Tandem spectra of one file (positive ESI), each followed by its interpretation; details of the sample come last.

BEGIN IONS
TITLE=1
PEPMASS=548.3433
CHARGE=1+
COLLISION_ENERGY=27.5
55.0551 20 C4H7+
67.0550 84 C5H7+
69.0706 25 C5H9+
79.0550 19 C6H7+
81.0705 100 C6H9+
83.0862 22 C6H11+
91.0549 15 C7H7+
93.0704 27 C7H9+
95.0861 77 C7H11+
107.0859 18 C8H11+
109.1015 37 C8H13+
121.1015 24 C9H13+
123.1171 18 C9H15+
133.1015 15 C10H13+
161.1328 15 C12H17+
245.2261 68 C18H29+
263.2369 89 C18H31O+
337.2737 69 C21H37O3+
END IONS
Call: Ion C27H50NO10+, likely [M+NH4]+ of C27H46O10; structure open. Likely class: Fatty Acyls.
Ranked candidates for C27H46O10 [M+NH4]+: CCCCCC=CCC=CCCCCCCCC(=O)OCC(O)COC1OC(C(=O)O)C(O)C(O)C1O 20% | none of these 80%

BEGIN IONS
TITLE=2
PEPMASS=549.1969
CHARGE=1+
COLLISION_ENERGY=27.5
69.0344 7 C4H5O+
85.0291 18 C4H5O2+
87.0083 6 C3H3O3+
105.0187 4 C3H5O4+
127.0392 7 C6H7O3+
131.0493 7 C9H7O+
209.0962 11 C15H13O+
226.0988 10
237.0911 9 C16H13O2+
238.0987 9
241.1223 11 C16H17O2+
254.0940 20 C16H14O3+•
269.1172 100 C17H17O3+
301.1434 70 C18H21O4+
325.1436 10 C20H21O4+
367.1542 7 C22H23O5+
391.1535 5 C24H23O5+
409.1646 5 C24H25O6+
END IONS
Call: Ion formula C27H33O12+; adduct and structure open.

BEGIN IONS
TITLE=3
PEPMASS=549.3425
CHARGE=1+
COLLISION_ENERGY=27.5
67.0550 1
89.0391 8 C7H5+
117.0338 23 C8H5O+
134.0362 1
135.0441 2
145.0284 52 C9H5O2+
149.0598 9 C9H9O2+
177.0547 100 C10H9O3+
178.0578 2
186.0551 4
210.9768 1
531.3299 5 C31H47O7+ (loss of H2O)
END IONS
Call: Ion C31H49O8+, likely [M+H]+ of C31H48O8; structure open.

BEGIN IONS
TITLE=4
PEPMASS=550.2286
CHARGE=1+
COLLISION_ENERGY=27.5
69.0343 15 C4H5O+
81.0342 9 C5H5O+
85.0291 34 C4H5O2+
87.0083 13 C3H3O3+
97.0290 9 C5H5O2+
105.0187 14 C3H5O4+
109.0288 11 C6H5O2+
127.0391 19 C6H7O3+
145.0496 8 C6H9O4+
159.0288 5 C6H7O5+
210.1038 5
225.1276 9 C16H17O+
231.0499 7 C9H11O7+
238.0987 14 C16H14O2+•
253.1224 39 C17H17O2+
254.1301 16 C17H18O2+•
270.1249 11 C17H18O3+•
285.1484 100 C18H21O3+
END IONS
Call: Ion C27H36NO11+, likely [M+NH4]+ of C27H32O11; structure open.

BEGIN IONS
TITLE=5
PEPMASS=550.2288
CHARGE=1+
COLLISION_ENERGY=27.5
69.0343 28 C4H5O+
81.0342 21 C5H5O+
85.0291 77 C4H5O2+
87.0083 25 C3H3O3+
97.0289 22 C5H5O2+
99.0446 10 C5H7O2+
105.0187 29 C3H5O4+
109.0288 25 C6H5O2+
127.0392 49 C6H7O3+
145.0496 21 C6H9O4+
159.0289 11 C6H7O5+
231.0499 14 C9H11O7+
238.0990 17 C16H14O2+•
253.1223 38 C17H17O2+
254.1300 15 C17H18O2+•
270.1253 13 C17H18O3+•
285.1485 100 C18H21O3+
309.1489 11 C20H21O3+
END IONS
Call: Ion C27H36NO11+, likely [M+NH4]+ of C27H32O11; structure open.

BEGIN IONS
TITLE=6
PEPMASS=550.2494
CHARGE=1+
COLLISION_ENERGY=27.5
69.0343 1
79.0550 2
85.0291 5 C4H5O2+
95.0499 1
97.0290 2
107.0495 4 C7H7O+
133.0649 1
135.0441 7 C8H7O2+
135.0806 1
137.0598 4
145.0496 1
145.1013 2
149.0598 19 C9H9O2+
153.0546 9 C8H9O3+
173.0962 11 C12H13O+
191.1066 100 C12H15O2+
192.1100 2
END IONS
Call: Ion C24H40NO13+, likely [M+NH4]+ of C24H36O13; structure open. Likely class: Organooxygen compounds.

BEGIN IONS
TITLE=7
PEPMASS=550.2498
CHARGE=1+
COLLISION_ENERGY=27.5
69.0342 1
79.0549 2
85.0290 5 C4H5O2+
97.0289 2
107.0495 4 C7H7O+
109.0289 1
123.0443 3
127.0391 1
133.0649 1
135.0441 7 C8H7O2+
137.0598 4
145.0495 2
145.1012 2
149.0598 19 C9H9O2+
153.0547 9 C8H9O3+
173.0961 10 C12H13O+
191.1066 100 C12H15O2+
192.1102 2
END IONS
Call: Ion C24H40NO13+, likely [M+NH4]+ of C24H36O13; structure open. Likely class: Organooxygen compounds.

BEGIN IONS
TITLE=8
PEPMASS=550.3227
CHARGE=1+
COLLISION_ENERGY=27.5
67.0550 33 C5H7+
69.0342 28 C4H5O+
81.0705 55 C6H9+
85.0290 32 C4H5O2+
93.0705 69 C7H9+
95.0860 61 C7H11+
97.0290 27 C5H5O2+
105.0704 52 C8H9+
107.0859 56 C8H11+
109.1015 100 C8H13+
115.0393 29 C5H7O3+
119.0859 39 C9H11+
121.1013 30 C9H13+
133.0497 31 C5H9O4+
133.1015 30 C10H13+
135.1170 53 C10H15+
147.1169 46 C11H15+
203.1795 70 C15H23+
END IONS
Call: Ion formula C26H48NO11+; adduct and structure open.

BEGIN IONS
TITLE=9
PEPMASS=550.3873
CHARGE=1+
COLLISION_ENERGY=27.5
55.0550 2
57.0707 1
58.0659 1
60.0817 17 C3H10N+
67.0549 2
69.0705 2
71.0737 6
81.0704 1
86.0971 45 C5H12N+
98.9846 3
104.1074 91 C5H14NO+
125.0001 24 C2H6O4P+
184.0735 100 C5H15NO4P+
258.1098 1
532.3769 8 C28H55NO6P+ (loss of H2O)
550.3871 33 C28H57NO7P+ (precursor)
END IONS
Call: lysophosphatidylcholine; LPC 20:1; C28H56NO7P; [M+H]+.

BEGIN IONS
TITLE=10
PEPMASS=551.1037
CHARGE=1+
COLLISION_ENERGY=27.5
69.0343 8 C4H5O+
73.0293 2 C3H5O2+
81.0341 9 C5H5O+
85.0291 12 C4H5O2+
87.0083 6 C3H3O3+
97.0289 5 C5H5O2+
99.0446 3 C5H7O2+
105.0186 2 C3H5O4+
109.0288 7 C6H5O2+
127.0391 11 C6H7O3+
137.0235 3 C7H5O3+
145.0496 3 C6H9O4+
153.0184 4 C7H5O4+
159.0289 4 C6H7O5+
229.0493 4 C13H9O4+
257.0445 2 C14H9O5+
303.0498 100 C15H11O7+
304.0531 2
END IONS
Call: [M+H]+ of Quercetin 3-O-malonylglucoside (C24H22O15); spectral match. c1c(O)cc(O)c2c(=O)c(OC3OC(COC(=O)CC(=O)O)C(O)C(O)C3O)c(-c3ccc(O)c(O)c3)oc12 A positional isomer or stereoisomer could give the same spectrum. (Phenylpropanoids and polyketides > Flavonoids).

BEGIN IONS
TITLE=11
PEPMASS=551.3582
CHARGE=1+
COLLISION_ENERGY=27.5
89.0392 7 C7H5+
117.0338 20 C8H5O+
134.0366 2
135.0442 1
145.0285 49 C9H5O2+
149.0597 7 C9H9O2+
177.0547 100 C10H9O3+
178.0585 1
186.0552 3
533.3466 4
551.3514 1
END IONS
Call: Ion C31H51O8+, likely [M+H]+ of C31H50O8; structure open.

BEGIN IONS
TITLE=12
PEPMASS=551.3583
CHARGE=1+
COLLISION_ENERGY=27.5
69.0705 1
81.0704 1
86.0972 1
89.0393 5 C7H5+
104.1073 2
117.0338 17 C8H5O+
124.9996 1
134.0359 1
145.0285 44 C9H5O2+
149.0600 5 C9H9O2+
177.0547 100 C10H9O3+
184.0733 2
186.0551 3
251.0912 1
533.3476 10 C31H49O7+ (loss of H2O)
END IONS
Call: Ion C31H51O8+, likely [M+H]+ of C31H50O8; structure open.

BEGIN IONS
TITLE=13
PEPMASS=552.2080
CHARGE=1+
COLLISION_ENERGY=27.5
69.0343 9 C4H5O+
81.0343 7 C5H5O+
85.0291 24 C4H5O2+
97.0290 8 C5H5O2+
105.0185 6 C3H5O4+
127.0391 9 C6H7O3+
135.0806 7 C9H11O+
145.0495 5 C6H9O4+
151.0393 7 C8H7O3+
184.0735 11 C9H12O4+•
212.0832 6
227.1069 16 C15H15O2+
255.1018 55 C16H15O3+
269.1174 7 C17H17O3+
287.1277 100 C17H19O4+
311.1285 15 C19H19O4+
353.1391 13 C21H21O5+
395.1475 7
END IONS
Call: Ion C26H34NO12+, likely [M+NH4]+ of C26H30O12; structure open.

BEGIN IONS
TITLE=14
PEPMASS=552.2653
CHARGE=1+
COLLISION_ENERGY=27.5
81.0706 40 C6H9+
83.0499 69 C5H7O+
93.0704 42 C7H9+
97.0653 66 C6H9O+
100.1126 58
105.0703 68 C8H9+
107.0860 39 C8H11+
119.0860 43 C9H11+
125.0599 95 C7H9O2+
143.0705 75 C7H11O3+
145.1012 100 C11H13+
173.0962 73 C12H13O+
187.1117 81 C13H15O+
205.1223 64 C13H17O2+
215.1068 87 C14H15O2+
233.1173 95 C14H17O3+
251.1281 61 C14H19O4+
413.1818 50
END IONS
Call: Ion formula C24H42NO13+; adduct and structure open.

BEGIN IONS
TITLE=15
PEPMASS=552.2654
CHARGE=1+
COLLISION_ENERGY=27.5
67.0549 2
69.0343 3
79.0550 7 C6H7+
81.0342 1
81.0706 100 C6H9+
85.0291 5 C4H5O2+
87.0083 20 C3H3O3+
95.0861 8 C7H11+
97.0290 67 C5H5O2+
105.0188 10 C3H5O4+
115.0393 2
137.1326 31 C10H17+
201.0395 32 C8H9O6+
219.0500 15 C8H11O7+
236.0764 1
345.0818 17
363.0923 9 C14H19O11+
552.2601 2 C24H42NO13+ (precursor)
END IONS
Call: Ion C24H42NO13+, likely [M+NH4]+ of C24H38O13; structure open. Likely class: Fatty Acyls.

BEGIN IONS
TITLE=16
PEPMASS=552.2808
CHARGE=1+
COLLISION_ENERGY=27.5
69.0343 7 C4H5O+
81.0340 2 C5H5O+
85.0290 7 C4H5O2+
97.0289 3 C5H5O2+
136.1121 13 C9H14N+
150.1281 2 C10H16N+
162.1277 6 C11H16N+
176.1433 6 C12H18N+
234.1488 2 C14H20NO2+
260.1641 2 C16H22NO2+
262.1808 4 C16H24NO2+
278.1750 9 C16H24NO3+
316.1905 2 C19H26NO3+
344.2231 2 C21H30NO3+
372.2168 30 C22H30NO4+
390.2275 45 C22H32NO5+
440.2289 3 C22H34NO8+
552.2803 100 C28H42NO10+ (precursor)
END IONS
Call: Ion C28H42NO10+, likely [M+H]+ of C28H41NO10; structure open.

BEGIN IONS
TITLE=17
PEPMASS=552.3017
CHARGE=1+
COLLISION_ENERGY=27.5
55.0550 2
69.0706 6 C5H9+
70.0659 2
81.0706 3
85.0291 4
95.0861 5 C7H11+
105.0703 7 C8H9+
107.0859 2
109.1015 5 C8H13+
119.0858 26 C9H11+
133.1013 23 C10H13+
135.1168 3
137.0962 2
147.1169 5 C11H15+
175.1481 100 C13H19+
176.1512 2
193.1588 18 C13H21O+
534.2910 4
END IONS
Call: Ion formula C25H46NO12+; adduct and structure open. Likely class: Prenol lipids.

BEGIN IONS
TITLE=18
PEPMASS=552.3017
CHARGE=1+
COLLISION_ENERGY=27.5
55.0551 6 C4H7+
69.0707 10 C5H9+
71.0499 7 C4H7O+
81.0706 7 C6H9+
83.0862 4
85.0290 6 C4H5O2+
91.0548 11 C7H7+
93.0705 4 C7H9+
95.0861 10 C7H11+
105.0703 22 C8H9+
107.0859 17 C8H11+
117.0701 4 C9H9+
119.0858 100 C9H11+
121.1014 5 C9H13+
133.1012 22 C10H13+
147.1168 4 C11H15+
175.1481 92 C13H19+
233.1018 5 C10H17O6+
END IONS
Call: Ion C25H46NO12+, likely [M+NH4]+ of C25H42O12; structure open. Likely class: Prenol lipids.
Ranked candidates for C25H42O12 [M+NH4]+: CC1=C(C=CC(C)OC2OC(CO)C(O)C(O)C2O)C(C)(C)CC(OC2OC(CO)C(O)C(O)C2O)C1 17% | 3-hydroxy-beta-ionol 3-[glucosyl-(1->6)-glucoside], CC1=C(C=CC(C)O)C(C)(C)CC(OC2OC(COC3OC(CO)C(O)C(O)C3O)C(O)C(O)C2O)C1 9% | none of these 74%

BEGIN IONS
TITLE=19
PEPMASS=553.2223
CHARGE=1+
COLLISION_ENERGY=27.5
91.0549 10 C7H7+
121.0651 18 C8H9O+
135.0804 10 C9H11O+
150.0675 28 C9H10O2+•
151.0755 25 C9H11O2+
161.0598 35 C10H9O2+
165.0912 24 C10H13O2+
175.0755 40 C11H11O2+
241.0859 25 C15H13O3+
253.0857 12 C16H13O3+
267.1016 16 C17H15O3+
299.1280 38 C18H19O4+
357.1120 14 C23H17O4+
369.1120 9 C24H17O4+
370.1201 74 C24H18O4+•
521.1960 100 C33H29O6+ (loss of CH4O)
535.2091 10
553.2220 14 C34H33O7+ (precursor)
END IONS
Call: Best ion formula, uncertain: C34H33O7+.

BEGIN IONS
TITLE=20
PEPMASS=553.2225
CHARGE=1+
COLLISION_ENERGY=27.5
91.0548 14 C7H7+
105.0703 10 C8H9+
121.0651 25 C8H9O+
137.0598 12 C8H9O2+
145.0649 16 C10H9O+
150.0676 24 C9H10O2+•
151.0755 41 C9H11O2+
161.0598 70 C10H9O2+
165.0911 26 C10H13O2+
175.0755 74 C11H11O2+
241.0860 10 C15H13O3+
253.0859 11 C16H13O3+
267.1017 24 C17H15O3+
299.1278 100 C18H19O4+
370.1204 18 C24H18O4+•
401.1379 16 C25H21O5+
535.2115 19 C34H31O6+ (loss of H2O)
553.2213 15 C34H33O7+ (precursor)
END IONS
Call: Best ion formula, uncertain: C34H33O7+.

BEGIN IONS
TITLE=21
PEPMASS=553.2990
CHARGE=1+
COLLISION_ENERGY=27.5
67.0551 1 C5H7+
69.0707 1 C5H9+
79.0550 1 C6H7+
81.0340 2 C5H5O+
81.0706 2 C6H9+
85.0291 2 C4H5O2+
91.0551 1 C7H7+
93.0706 1 C7H9+
95.0863 1 C7H11+
105.0704 1 C8H9+
119.0860 1 C9H11+
121.1018 1 C9H13+
251.1255 5 C12H20NaO4+
269.1362 6 C12H22NaO5+
307.1520 3 C15H24NaO5+
325.1621 3 C15H26NaO6+
535.2881 4 C27H44NaO9+ (loss of H2O)
553.2987 100 C27H46NaO10+ (precursor)
END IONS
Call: Ion C27H46NaO10+, likely [M+Na]+ of C27H46O10; structure open.

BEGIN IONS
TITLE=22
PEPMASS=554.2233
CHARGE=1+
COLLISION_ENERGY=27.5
69.0342 2 C4H5O+
85.0290 10 C4H5O2+
91.0547 4 C7H7+
97.0289 3 C5H5O2+
103.0546 2 C8H7+
107.0495 14 C7H7O+
109.0288 2
121.0285 2
127.0391 2 C6H7O3+
135.0441 26 C8H7O2+
145.0496 5 C6H9O4+
163.0600 1 C6H11O5+
167.0856 3 C13H11+
195.0806 1
213.0909 100 C14H13O2+
214.0944 2
237.0910 1
255.1018 1
END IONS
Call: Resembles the [M+NH4]+ spectrum of Gnetifolin K (COc1cc(C=Cc2cc(O)cc(OC3OC(CO)C(O)C(O)C3O)c2)ccc1OC1OC(CO)C(O)C(O)C1O, m/z 600.2287); the precursor differs by -CH2O2. So [M+NH4]+ of C26H32O12. Treat the relationship as a lead only.

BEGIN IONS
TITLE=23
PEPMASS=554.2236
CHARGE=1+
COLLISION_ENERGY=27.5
85.0290 7 C4H5O2+
95.0861 4 C7H11+
105.0702 10 C8H9+
121.0649 5 C8H9O+
123.0807 9 C8H11O+
133.0648 7 C9H9O+
137.0596 4
150.0675 35 C9H10O2+•
151.0753 100 C9H11O2+
165.0911 41 C10H13O2+
175.0753 12 C11H11O2+
217.0858 4 C13H13O3+
283.1327 9 C18H19O3+
289.1432 57 C17H21O4+
313.1433 20 C19H21O4+
355.1539 26 C21H23O5+
379.1539 12 C23H23O5+
397.1642 6 C23H25O6+
END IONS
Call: Ion C26H36NO12+, likely [M+NH4]+ of C26H32O12; structure open.

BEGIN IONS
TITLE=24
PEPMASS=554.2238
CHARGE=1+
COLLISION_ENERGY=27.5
85.0291 6 C4H5O2+
91.0548 9 C7H7+
93.0704 4 C7H9+
105.0702 5 C8H9+
121.0651 13 C8H9O+
123.0807 8 C8H11O+
136.0517 4
137.0598 4 C8H9O2+
150.0676 26 C9H10O2+•
151.0754 100 C9H11O2+
165.0912 31 C10H13O2+
175.0754 18 C11H11O2+
289.1434 54 C17H21O4+
313.1432 29 C19H21O4+
331.1540 5 C19H23O5+
355.1538 16 C21H23O5+
379.1547 7 C23H23O5+
397.1644 9 C23H25O6+
END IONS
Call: Ion C26H36NO12+, likely [M+NH4]+ of C26H32O12; structure open.

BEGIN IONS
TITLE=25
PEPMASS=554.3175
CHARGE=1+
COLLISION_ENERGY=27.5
55.0551 15 C4H7+
69.0343 17 C4H5O+
69.0707 30 C5H9+
81.0705 23 C6H9+
83.0861 24 C6H11+
85.0291 40 C4H5O2+
87.0081 17 C3H3O3+
95.0861 24 C7H11+
97.1018 28 C7H13+
109.0287 19 C6H5O2+
109.1016 14 C8H13+
111.1172 14 C8H15+
127.0392 33 C6H7O3+
146.0600 16
217.1956 24 C16H25+
235.2055 33 C16H27O+
253.2165 100 C16H29O2+
271.2268 67 C16H31O3+
END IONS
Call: Ion C25H48NO12+, likely [M+NH4]+ of C25H44O12; structure open.

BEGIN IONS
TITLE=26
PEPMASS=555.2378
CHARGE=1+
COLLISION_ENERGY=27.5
91.0548 12 C7H7+
105.0703 16 C8H9+
121.0650 22 C8H9O+
135.0441 14 C8H7O2+
135.0805 13 C9H11O+
145.0647 14 C10H9O+
150.0675 84 C9H10O2+•
151.0754 32 C9H11O2+
161.0597 61 C10H9O2+
165.0910 100 C10H13O2+
175.0753 62 C11H11O2+
255.1013 19 C16H15O3+
267.1014 20 C17H15O3+
269.1175 17 C17H17O3+
299.1277 71 C18H19O4+
372.1356 14 C24H20O4+•
403.1530 15 C25H23O5+
537.2271 14 C34H33O6+ (loss of H2O)
END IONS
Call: Best ion formula, uncertain: C34H35O7+.

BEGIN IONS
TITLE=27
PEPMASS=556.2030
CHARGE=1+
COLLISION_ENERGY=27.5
69.0343 17 C4H5O+
81.0342 18 C5H5O+
85.0291 39 C4H5O2+
87.0082 13 C3H3O3+
97.0290 18 C5H5O2+
105.0188 10 C3H5O4+
107.0496 14 C7H7O+
109.0288 15 C6H5O2+
127.0392 30 C6H7O3+
135.0442 14 C8H7O2+
137.0598 15 C8H9O2+
145.0498 14 C6H9O4+
149.0601 10 C9H9O2+
159.0292 12 C6H7O5+
273.1122 100 C16H17O4+
297.1121 18 C18H17O4+
315.1229 13 C18H19O5+
381.1340 10 C22H21O6+
END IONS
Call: Ion C25H34NO13+, likely [M+NH4]+ of C25H30O13; structure open. Likely class: Stilbenes.

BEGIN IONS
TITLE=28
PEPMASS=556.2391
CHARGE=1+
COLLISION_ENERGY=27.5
85.0291 8 C4H5O2+
137.0598 100 C8H9O2+
143.0497 7 C10H7O+
160.0518 14 C10H8O2+•
175.0755 72 C11H11O2+
187.0754 44 C12H11O2+
189.0912 13 C12H13O2+
205.0859 14 C12H13O3+
217.0862 15 C13H13O3+
235.0962 15 C13H15O4+
263.1067 7 C18H15O2+
271.0960 7 C16H15O4+
279.1021 7 C18H15O3+
291.1013 14 C19H15O3+
311.1277 14
323.1277 32
341.1383 53
556.2391 25 C26H38NO12+ (precursor)
END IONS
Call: [M+NH4]+ of C26H34O12: COc1cc(C(O)C2COC(c3ccc(OC4OC(CO)C(O)C(O)C4O)c(OC)c3)C2CO)ccc1O, or an isomer much like it. Likely class: Lignan glycosides.
Ranked candidates for C26H34O12 [M+NH4]+: olivil 4-O-glucopyranoside, COc1cc(CC2(O)COC(c3ccc(OC4OC(CO)C(O)C(O)C4O)c(OC)c3)C2CO)ccc1O 8% | COc1cc(C(O)C2COC(c3ccc(OC4OC(CO)C(O)C(O)C4O)c(OC)c3)C2CO)ccc1O 8% | Olivil 4'-O-glucoside, COc1cc(C2OCC(O)(Cc3ccc(OC4OC(CO)C(O)C(O)C4O)c(OC)c3)C2CO)ccc1O 6% | COc1cc2c(cc1O)CC(O)(CO)C(CO)C2c1ccc(OC2OC(CO)C(O)C(O)C2O)c(OC)c1 5% | Tanegoside (Not validated), COc1cc(C2OCC(C(OC3OC(CO)C(O)C(O)C3O)c3ccc(O)c(OC)c3)C2CO)ccc1O 4% | none of these 69%

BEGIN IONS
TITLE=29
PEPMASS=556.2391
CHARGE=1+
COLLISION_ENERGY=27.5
61.0293 2
69.0343 5 C4H5O+
79.0549 3
85.0290 28 C4H5O2+
91.0547 4 C7H7+
97.0289 8 C5H5O2+
105.0703 69 C8H9+
109.0652 3
123.0443 3
127.0391 7 C6H7O3+
137.0597 38 C8H9O2+
145.0495 14 C6H9O4+
163.0602 6 C6H11O5+
215.1067 100 C14H15O2+
216.1098 2
239.1064 2
257.1163 2
281.1174 3
END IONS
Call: Ion C26H38NO12+, likely [M+NH4]+ of C26H34O12; structure open. Likely class: Stilbenes.
Ranked candidates for C26H34O12 [M+NH4]+: OCC1OC(Oc2cc(CCc3ccccc3)cc(OC3OC(CO)C(O)C(O)C3O)c2)C(O)C(O)C1O (in silico) 16% | none of these 84%

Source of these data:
Study organism: Stemona japonica
Mass spectrometer: Q Exactive
Data set: Reference metabolome of Stemona japonica, several tissues, redundant spectra removed
